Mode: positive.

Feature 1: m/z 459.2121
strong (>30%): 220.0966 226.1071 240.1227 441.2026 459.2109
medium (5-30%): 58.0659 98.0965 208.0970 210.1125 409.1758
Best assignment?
Ion C24H31N2O7+, likely [M+H]+ of C24H30N2O7; structure open. (p = 0.90). Retention time: 243 s.
Peaks:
m/z 58.0659 C3H8N+
m/z 98.0965 C6H12N+
m/z 208.0970 C11H14NO3+
m/z 210.1125 C11H16NO3+
m/z 220.0966 C12H14NO3+
m/z 226.1071 C11H16NO4+
m/z 240.1227 C12H18NO4+
m/z 409.1758 C23H25N2O5+ (CH6O2 lost)
m/z 441.2026 C24H29N2O6+ (H2O lost)
m/z 459.2109 C24H31N2O7+ precursor

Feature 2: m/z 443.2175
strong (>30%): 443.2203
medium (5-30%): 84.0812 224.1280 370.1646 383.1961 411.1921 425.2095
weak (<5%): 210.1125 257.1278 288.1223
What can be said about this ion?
Composition C24H31N2O6+; not identified further. (p = 1.00). Retention time: 244 s.
Peaks:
m/z 84.0812 C5H10N+
m/z 210.1125 C11H16NO3+
m/z 224.1280 C12H18NO3+
m/z 257.1278 C15H17N2O2+ (C9H14O4 lost)
m/z 288.1223 C16H18NO4+ (C8H13NO2 lost)
m/z 370.1646 C21H24NO5+ (C3H7NO lost)
m/z 383.1961 C22H27N2O4+ (C2H4O2 lost)
m/z 411.1921 C23H27N2O5+ (CH4O lost)
m/z 425.2095 C24H29N2O5+ (H2O lost)
m/z 443.2203 C24H31N2O6+ precursor

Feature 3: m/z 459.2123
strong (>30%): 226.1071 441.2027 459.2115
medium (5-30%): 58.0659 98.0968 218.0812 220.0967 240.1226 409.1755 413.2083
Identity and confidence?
Ion C24H31N2O7+, likely [M+H]+ of C24H30N2O7; structure open. (p = 0.90). Retention time: 244 s.
Peaks:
m/z 58.0659 C3H8N+
m/z 98.0968 C6H12N+
m/z 218.0812 C12H12NO3+
m/z 220.0967 C12H14NO3+
m/z 226.1071 C11H16NO4+
m/z 240.1226 C12H18NO4+
m/z 409.1755 C23H25N2O5+ (CH6O2 lost)
m/z 413.2083 C23H29N2O5+ (CH2O2 lost)
m/z 441.2027 C24H29N2O6+ (H2O lost)
m/z 459.2115 C24H31N2O7+ precursor

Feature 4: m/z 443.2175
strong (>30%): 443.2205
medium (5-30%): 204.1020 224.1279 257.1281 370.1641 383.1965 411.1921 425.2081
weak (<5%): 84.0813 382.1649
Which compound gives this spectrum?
Composition C24H31N2O6+; not identified further. (p = 1.00). Retention time: 245 s.
Peaks:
m/z 84.0813 C5H10N+
m/z 204.1020 C12H14NO2+
m/z 224.1279 C12H18NO3+
m/z 257.1281 C15H17N2O2+ (C9H14O4 lost)
m/z 370.1641 C21H24NO5+ (C3H7NO lost)
m/z 382.1649 C22H24NO5+ (C2H7NO lost)
m/z 383.1965 C22H27N2O4+ (C2H4O2 lost)
m/z 411.1921 C23H27N2O5+ (CH4O lost)
m/z 425.2081 C24H29N2O5+ (H2O lost)
m/z 443.2205 C24H31N2O6+ precursor

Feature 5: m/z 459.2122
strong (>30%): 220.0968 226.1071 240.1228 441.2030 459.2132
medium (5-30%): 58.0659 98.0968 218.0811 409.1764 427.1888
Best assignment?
Ion C24H31N2O7+, likely [M+H]+ of C24H30N2O7; structure open. (p = 0.90). Retention time: 245 s.
Peaks:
m/z 58.0659 C3H8N+
m/z 98.0968 C6H12N+
m/z 218.0811 C12H12NO3+
m/z 220.0968 C12H14NO3+
m/z 226.1071 C11H16NO4+
m/z 240.1228 C12H18NO4+
m/z 409.1764 C23H25N2O5+ (CH6O2 lost)
m/z 427.1888 C23H27N2O6+ (CH4O lost)
m/z 441.2030 C24H29N2O6+ (H2O lost)
m/z 459.2132 C24H31N2O7+ precursor

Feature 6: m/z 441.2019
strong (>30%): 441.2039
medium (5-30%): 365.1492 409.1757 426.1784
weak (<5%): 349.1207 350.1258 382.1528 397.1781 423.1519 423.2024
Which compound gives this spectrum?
Ion C24H29N2O6+, likely [M+H]+ of C24H28N2O6; structure open. (p = 0.93). Retention time: 246 s.
Peaks:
m/z 350.1258 C20H18N2O4+•
m/z 365.1492 C21H21N2O4+ (C3H8O2 lost)
m/z 397.1781 C22H25N2O5+ (C2H4O lost)
m/z 409.1757 C23H25N2O5+ (CH4O lost)
m/z 426.1784 C23H26N2O6+•
m/z 441.2039 C24H29N2O6+ precursor

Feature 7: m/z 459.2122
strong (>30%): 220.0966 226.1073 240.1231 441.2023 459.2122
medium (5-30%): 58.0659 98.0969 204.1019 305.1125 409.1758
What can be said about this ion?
Ion C24H31N2O7+, likely [M+H]+ of C24H30N2O7; structure open. (p = 0.90). Retention time: 246 s.
Peaks:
m/z 58.0659 C3H8N+
m/z 98.0969 C6H12N+
m/z 204.1019 C12H14NO2+
m/z 220.0966 C12H14NO3+
m/z 226.1073 C11H16NO4+
m/z 240.1231 C12H18NO4+
m/z 305.1125 C15H17N2O5+ (C9H14O2 lost)
m/z 409.1758 C23H25N2O5+ (CH6O2 lost)
m/z 441.2023 C24H29N2O6+ (H2O lost)
m/z 459.2122 C24H31N2O7+ precursor

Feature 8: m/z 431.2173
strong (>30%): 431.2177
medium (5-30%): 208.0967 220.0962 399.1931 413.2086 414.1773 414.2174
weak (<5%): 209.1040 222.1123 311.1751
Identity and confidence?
Ion C23H31N2O6+, likely [M+H]+ of C23H30N2O6; structure open. (p = 0.83). Retention time: 247 s.
Peaks:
m/z 208.0967 C11H14NO3+
m/z 209.1040 C11H15NO3+•
m/z 220.0962 C12H14NO3+
m/z 222.1123 C12H16NO3+
m/z 311.1751 C19H23N2O2+ (C4H8O4 lost)
m/z 399.1931 C22H27N2O5+ (CH4O lost)
m/z 413.2086 C23H29N2O5+ (H2O lost)
m/z 414.2174 C23H30N2O5+•
m/z 431.2177 C23H31N2O6+ precursor

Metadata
Sample origin: Ochrosia elliptica
MS platform: Orbitrap Fusion
Material: stem
Setting: botanical garden, adult live plants
Project: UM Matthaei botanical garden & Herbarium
